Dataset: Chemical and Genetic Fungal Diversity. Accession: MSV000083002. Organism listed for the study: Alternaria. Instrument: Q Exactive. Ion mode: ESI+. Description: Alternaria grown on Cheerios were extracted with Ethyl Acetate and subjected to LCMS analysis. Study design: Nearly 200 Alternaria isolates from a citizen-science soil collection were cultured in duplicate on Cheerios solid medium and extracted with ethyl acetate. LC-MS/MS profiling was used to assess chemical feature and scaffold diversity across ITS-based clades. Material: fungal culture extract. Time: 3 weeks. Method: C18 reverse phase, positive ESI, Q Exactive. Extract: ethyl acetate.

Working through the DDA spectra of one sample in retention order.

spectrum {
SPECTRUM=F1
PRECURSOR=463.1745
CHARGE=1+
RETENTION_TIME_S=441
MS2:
- 463.1711/9.6 <C27H27O7+ precursor>
- 446.1671/9.2
- 445.1635/50.0 <C27H25O6+ (H2O lost)>
- 419.1841/9.0 <C26H27O5+ (CO2 lost)>
- 417.1690/21.0 <C26H25O5+ (CH2O2 lost)>
- 395.1118/33.1 <C22H19O7+ (C5H8 lost)>
- 391.1157/9.1
- 390.1086/15.5 <C23H18O6+•>
- 389.1009/8.5 <C23H17O6+ (C4H10O lost)>
- 377.1012/60.8 <C22H17O6+ (C5H10O lost)>
- 367.1172/9.7 <C21H19O6+ (C6H8O lost)>
- 365.1011/18.0 <C21H17O6+ (C6H10O lost)>
- 349.1068/12.1 <C21H17O5+ (C6H10O2 lost)>
- 327.0495/38.5 <C17H11O7+ (C10H16 lost)>
- 323.0904/51.9 <C19H15O5+ (C8H12O2 lost)>
- 315.0498/10.1 <C16H11O7+ (C11H16 lost)>
- 309.0389/59.4 <C17H9O6+ (C10H18O lost)>
- 297.0392/10.4 <C16H9O6+ (C11H18O lost)>
- 295.0952/16.6 <C18H15O4+ (C9H12O3 lost)>
- 273.0391/21.1 <C14H9O6+ (C13H18O lost)>
- 255.0285/27.6
- 163.0388/8.6 <C9H7O3+>
- 123.0803/13.2 <C8H11O+>
- 95.0854/27.0 <C7H11+>
- 95.0490/25.9 <C6H7O+>
- 81.0698/100.0 <C6H9+>
- 79.0542/13.7 <C6H7+>
- 67.0543/15.3 <C5H7+>
}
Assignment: The ion is C27H27O7+. Estimated probability 0.98.

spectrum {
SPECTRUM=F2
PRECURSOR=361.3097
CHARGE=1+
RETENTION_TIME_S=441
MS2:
- 361.3095/79.3 <C24H41O2+ precursor>
- 343.2988/21.9 <C24H39O+ (H2O lost)>
- 325.2878/4.3 <C24H37+ (2 H2O lost)>
- 315.3037/5.3 <C23H39+ (CH2O2 lost)>
- 287.1273/9.2
- 163.1478/9.6 <C12H19+ (C12H22O2 lost)>
- 151.1479/5.6 <C11H19+>
- 149.1322/20.5 <C11H17+>
- 147.1165/5.5 <C11H15+>
- 137.1324/14.3 <C10H17+>
- 135.1167/25.2 <C10H15+>
- 133.1011/7.1 <C10H13+>
- 123.1166/43.1 <C9H15+>
- 121.1010/25.3 <C9H13+>
- 119.0855/6.5 <C9H11+>
- 109.1011/86.8 <C8H13+>
- 107.0854/16.0 <C8H11+>
- 105.0698/5.0 <C8H9+>
- 97.1011/11.7 <C7H13+>
- 95.0854/100.0 <C7H11+>
- 95.0490/29.6 <C6H7O+>
- 93.0698/15.7 <C7H9+>
- 83.0854/13.4 <C6H11+>
- 81.0698/95.1 <C6H9+>
- 79.0542/7.1 <C6H7+>
- 69.0699/13.2 <C5H9+>
- 67.0543/66.2 <C5H7+>
- 55.0545/8.0 <C4H7+>
}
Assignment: The ion is C24H41O2+. Estimated probability 1.00.

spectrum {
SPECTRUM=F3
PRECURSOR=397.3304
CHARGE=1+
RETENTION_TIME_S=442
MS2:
- 379.3199/17.4 <C24H43O3+ (H2O lost)>
- 361.3094/26.0 <C24H41O2+ (2 H2O lost)>
- 343.2985/9.8
- 177.1633/6.7 <C13H21+>
- 163.1478/12.5 <C12H19+>
- 151.1479/7.3 <C11H19+>
- 149.1323/25.0 <C11H17+>
- 147.1165/8.4 <C11H15+>
- 137.1323/16.8 <C10H17+>
- 135.1166/35.5 <C10H15+>
- 134.0446/11.1
- 133.1009/10.1 <C10H13+>
- 123.1166/37.5 <C9H15+>
- 121.1010/35.4 <C9H13+>
- 119.0854/7.3 <C9H11+>
- 109.1010/66.6 <C8H13+>
- 107.0854/22.1 <C8H11+>
- 97.1011/15.7 <C7H13+>
- 95.0854/100.0 <C7H11+>
- 95.0490/40.9
- 93.0698/21.0 <C7H9+>
- 85.0647/14.1 <C5H9O+>
- 83.0854/17.2 <C6H11+>
- 81.0698/92.9 <C6H9+>
- 79.0541/10.7 <C6H7+>
- 69.0699/18.1
- 67.0543/58.3 <C5H7+>
- 55.0545/8.6
}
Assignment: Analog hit: FA 20:2 | [M+H]+ | delta +88.0524 | +C4H8O2. That gives C24H44O4 ([M+H]+). The scaffold is a hypothesis.

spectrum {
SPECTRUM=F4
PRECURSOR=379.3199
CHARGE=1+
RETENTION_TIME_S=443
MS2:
- 379.3204/41.5 <C24H43O3+ precursor>
- 361.3094/28.4 <C24H41O2+ (H2O lost)>
- 343.2988/8.8 <C24H39O+ (2 H2O lost)>
- 319.2986/7.4 <C22H39O+ (C2H4O2 lost)>
- 163.1478/11.2 <C12H19+>
- 151.1479/7.2 <C11H19+>
- 149.1322/19.2 <C11H17+>
- 147.1167/6.1 <C11H15+>
- 137.1323/17.4 <C10H17+>
- 135.1166/30.4 <C10H15+>
- 133.1010/7.3 <C10H13+>
- 132.0806/14.8
- 123.1166/52.2 <C9H15+>
- 121.1010/30.5 <C9H13+>
- 119.0854/6.2 <C9H11+>
- 109.1010/92.0 <C8H13+>
- 107.0854/19.6 <C8H11+>
- 97.1010/13.3 <C7H13+>
- 95.0854/100.0 <C7H11+>
- 93.0698/20.7 <C7H9+>
- 91.0540/11.1 <C7H7+>
- 83.0854/16.8 <C6H11+>
- 81.0698/100.0 <C6H9+>
- 79.0541/12.1 <C6H7+>
- 69.0699/19.6 <C5H9+>
- 67.0543/70.4 <C5H7+>
- 57.0701/6.5 <C4H9+>
- 55.0545/8.2 <C4H7+>
}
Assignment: The ion is C24H43O3+. Estimated probability 0.98. Co-elutes with F3, which gives this ion as a fragment: possibly formed in the source.

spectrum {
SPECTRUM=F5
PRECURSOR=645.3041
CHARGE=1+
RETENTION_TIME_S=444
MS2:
- 250.1152/2.9
- 249.1117/47.0 <C14H17O4+>
- 231.1012/3.6
- 207.1008/2.6
- 207.0649/5.6 <C11H11O4+>
- 203.1063/2.2
- 181.0853/5.0 <C10H13O3+>
- 181.0493/12.8 <C9H9O4+>
- 153.0544/4.1 <C8H9O3+>
- 96.0522/3.0
- 95.0490/100.0 <C6H7O+>
- 83.0126/3.5
- 67.0542/17.4 <C5H7+>
}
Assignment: The ion is C38H45O9+. Estimated probability 0.97.

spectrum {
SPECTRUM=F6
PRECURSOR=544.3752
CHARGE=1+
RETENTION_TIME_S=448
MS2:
- 544.3757/30.5 <C29H55NO6P+ precursor>
- 185.0767/2.7
- 184.0731/100.0 <C5H15NO4P+>
- 134.0447/2.6
- 124.9997/8.8 <C2H6O4P+>
- 104.1069/11.7 <C5H14NO+>
- 95.0491/4.2 <C6H7O+>
- 86.0963/19.3 <C5H12N+>
- 60.0810/4.6 <C3H10N+>
- 58.0653/2.1
}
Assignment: The ion is C29H55NO6P+. Estimated probability 0.97.
Structure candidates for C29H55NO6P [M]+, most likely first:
  CC1CC=CCCC=CCCCCCCCCCCCCC(OP(=O)(O)OCC[N+](C)(C)C)CC(=O)O1 (11%)
  something else (89%)

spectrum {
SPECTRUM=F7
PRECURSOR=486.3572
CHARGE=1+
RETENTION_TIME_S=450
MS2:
- 445.2708/28.0
- 377.3200/36.5 <C28H41+ (C2H7NO4 lost)>
- 297.2209/72.2 <C21H29O+ (C9H19NO3 lost)>
- 269.2260/51.0 <C20H29+>
- 187.1118/39.7 <C13H15O+>
- 175.1116/77.0 <C12H15O+>
- 173.0959/84.0 <C12H13O+>
- 161.1323/32.3 <C12H17+>
- 159.1167/30.7 <C12H15+>
- 157.1010/100.0 <C12H13+>
- 155.0853/28.0 <C12H11+>
- 149.1323/26.5 <C11H17+>
- 145.1011/46.3 <C11H13+>
- 133.1011/42.5 <C10H13+>
- 123.1167/27.6 <C9H15+>
- 121.1011/42.9 <C9H13+>
- 119.0854/27.5 <C9H11+>
- 109.1012/47.4 <C8H13+>
- 107.0854/76.1 <C8H11+>
- 96.0443/80.5 <C5H6NO+>
- 95.0854/67.3 <C7H11+>
- 95.0490/51.7 <C6H7O+>
- 93.0699/33.1 <C7H9+>
- 83.0854/34.8 <C6H11+>
- 81.0699/62.2 <C6H9+>
- 76.0393/46.5 <C2H6NO2+>
- 69.0699/98.7 <C5H9+>
- 67.0543/32.4 <C5H7+>
}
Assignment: The ion is C30H48NO4+. Estimated probability 0.99.

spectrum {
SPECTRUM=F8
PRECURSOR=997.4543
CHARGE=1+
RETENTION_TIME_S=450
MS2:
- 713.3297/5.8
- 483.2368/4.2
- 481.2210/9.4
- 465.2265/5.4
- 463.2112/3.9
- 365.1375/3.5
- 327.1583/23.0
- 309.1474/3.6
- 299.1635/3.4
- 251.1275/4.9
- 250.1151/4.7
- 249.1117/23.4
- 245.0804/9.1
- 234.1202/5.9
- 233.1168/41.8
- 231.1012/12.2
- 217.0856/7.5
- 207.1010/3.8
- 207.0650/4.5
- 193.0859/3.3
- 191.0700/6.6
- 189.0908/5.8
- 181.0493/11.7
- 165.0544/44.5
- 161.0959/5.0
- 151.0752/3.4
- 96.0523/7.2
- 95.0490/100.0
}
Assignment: Unknown.

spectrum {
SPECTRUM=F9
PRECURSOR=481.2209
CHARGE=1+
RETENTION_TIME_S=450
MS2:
- 419.2216/2.2
- 369.1687/3.5
- 343.1536/2.3
- 273.1119/10.2 <C16H17O4+>
- 249.1118/10.7 <C14H17O4+>
- 234.1201/3.3
- 233.1169/41.5 <C14H17O3+>
- 231.1012/7.3 <C14H15O3+>
- 215.1065/3.4
- 205.1220/2.4
- 205.0857/2.7
- 203.1064/3.2
- 193.0859/2.1
- 191.1063/3.1
- 189.0909/3.5
- 181.0493/4.7 <C9H9O4+>
- 165.0544/13.2 <C9H9O3+>
- 164.1065/2.2
- 163.1113/2.3
- 151.0752/2.8
- 149.0959/24.7 <C10H13O+>
- 121.1010/16.7 <C9H13+>
- 105.0698/2.5
- 96.0523/6.6
- 95.0490/100.0 <C6H7O+>
- 93.0698/3.2
- 67.0543/26.0 <C5H7+>
- 65.0386/2.3
}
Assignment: The ion is C28H33O7+. Estimated probability 1.00.
Structure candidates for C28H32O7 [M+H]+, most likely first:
  CC=CC=CC(=O)C12C(=O)C(C)=C(O)C(C)(O)C1C1C(=C(O)C=CC=CC)C(=O)C2(C)C(=O)C1C (in silico) (8%)
  CC=CC=CC(=O)C12C(=O)C(C)=CC(C)(O)C1C1C(=C(O)C=CC=CC)C(=O)C2(C)C(=O)C1(C)O (6%)
  something else (86%)

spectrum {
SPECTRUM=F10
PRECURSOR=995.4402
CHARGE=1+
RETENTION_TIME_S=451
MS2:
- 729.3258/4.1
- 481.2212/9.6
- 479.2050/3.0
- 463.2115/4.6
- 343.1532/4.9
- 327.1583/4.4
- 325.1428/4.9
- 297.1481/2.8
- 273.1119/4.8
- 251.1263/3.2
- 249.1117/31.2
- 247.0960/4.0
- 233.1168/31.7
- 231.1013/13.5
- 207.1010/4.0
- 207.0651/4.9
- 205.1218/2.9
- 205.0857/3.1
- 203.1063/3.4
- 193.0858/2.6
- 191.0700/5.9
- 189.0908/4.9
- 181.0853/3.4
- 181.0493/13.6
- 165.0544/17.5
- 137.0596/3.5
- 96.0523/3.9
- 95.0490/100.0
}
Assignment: No confident match or formula.

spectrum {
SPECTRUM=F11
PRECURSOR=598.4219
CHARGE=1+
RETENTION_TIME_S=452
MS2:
- 598.4220/26.7 <C33H61NO6P+ precursor>
- 185.0766/2.3
- 184.0730/100.0 <C5H15NO4P+>
- 124.9996/8.9 <C2H6O4P+>
- 104.1068/11.6 <C5H14NO+>
- 86.0963/20.7 <C5H12N+>
- 60.0809/4.6 <C3H10N+>
}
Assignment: The ion is C33H61NO6P+. Estimated probability 0.92.

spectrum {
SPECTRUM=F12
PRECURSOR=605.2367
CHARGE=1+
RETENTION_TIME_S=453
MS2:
- 587.2252/6.6 <C34H35O9+ (H2O lost)>
- 569.2154/3.3
- 545.2172/2.6
- 543.2374/3.7
- 527.2062/2.6
- 475.1744/2.1
- 357.1314/2.5
- 340.1254/2.2
- 339.1219/18.1 <C20H19O5+>
- 314.1140/2.0
- 273.1115/9.0 <C16H17O4+>
- 269.0439/2.1
- 249.1115/2.1
- 245.1166/2.2
- 231.1013/2.6
- 193.0858/2.8
- 181.0492/3.1
- 137.0595/2.5
- 96.0523/4.1
- 95.0853/2.6
- 95.0490/100.0 <C6H7O+>
- 81.0698/2.7
- 72.0807/3.2
- 67.0543/31.5 <C5H7+>
- 65.0387/2.9
}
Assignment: Ion formula probably C34H37O10+. Estimated probability 0.81.
